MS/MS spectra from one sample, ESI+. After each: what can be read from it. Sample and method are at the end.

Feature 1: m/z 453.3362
453.3365,1.00 [C30H45O3+ (precursor)];435.3266,0.24 [C30H43O2+ loss of H2O];282.2802,0.13;121.1013,0.12 [C9H13+];119.0857,0.13 [C9H11+];109.1011,0.17 [C8H13+];107.0855,0.23 [C8H11+];95.0854,0.25 [C7H11+];93.0699,0.13 [C7H9+];81.0701,0.20 [C6H9+]
Composition C30H45O3+; not identified further. Retention time: 6.0 min.

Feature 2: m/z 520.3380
193.0857,0.12 [C11H13O3+];149.0596,1.00 [C9H9O2+];105.0334,0.13 [C7H5O+];99.0440,0.05 [C5H7O2+]
Composition C26H51NO7P+; not identified further. Likely class: Glycerophospholipids. Retention time: 6.0 min.

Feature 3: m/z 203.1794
203.1793,1.00 [C15H23+ (precursor)];161.1323,0.20 [C12H17+ loss of C3H6];147.1167,0.37 [C11H15+ loss of C4H8];133.1010,0.36 [C10H13+ loss of C5H10];121.1011,0.21 [C9H13+ loss of C6H10];119.0855,0.27 [C9H11+ loss of C6H12];105.0698,0.18 [C8H9+ loss of C7H14];95.0854,0.18 [C7H11+];91.0542,0.13 [C7H7+];81.0700,0.14 [C6H9+]
Composition C15H23+; not identified further. Retention time: 6.0 min.

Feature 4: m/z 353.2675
261.2214,0.82 [C18H29O+ loss of C3H8O3];243.2107,0.31 [C18H27+];233.0783,1.00;121.1009,0.42 [C9H13+];107.0855,0.39 [C8H11+];95.0855,0.60 [C7H11+];93.0698,0.34 [C7H9+];84.0809,0.50;81.0700,0.59 [C6H9+];67.0545,0.38 [C5H7+]
Formula C21H36O4 ([M+H]+), rings plus double bonds: 4. No structure assigned. Retention time: 6.0 min.

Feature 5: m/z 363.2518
363.2508,0.37 [C22H35O4+ (precursor)];209.1171,1.00 [C12H17O3+];149.1322,0.09 [C11H17+];133.1010,0.08 [C10H13+];125.0595,0.11 [C7H9O2+];121.1010,0.13 [C9H13+];109.1008,0.09 [C8H13+];107.0853,0.09 [C8H11+];95.0856,0.10 [C7H11+];81.0701,0.08 [C6H9+]
Composition C22H35O4+; not identified further. Retention time: 6.0 min.

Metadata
Source given for the study: environmental samples
Instrument: Q Exactive
Preparation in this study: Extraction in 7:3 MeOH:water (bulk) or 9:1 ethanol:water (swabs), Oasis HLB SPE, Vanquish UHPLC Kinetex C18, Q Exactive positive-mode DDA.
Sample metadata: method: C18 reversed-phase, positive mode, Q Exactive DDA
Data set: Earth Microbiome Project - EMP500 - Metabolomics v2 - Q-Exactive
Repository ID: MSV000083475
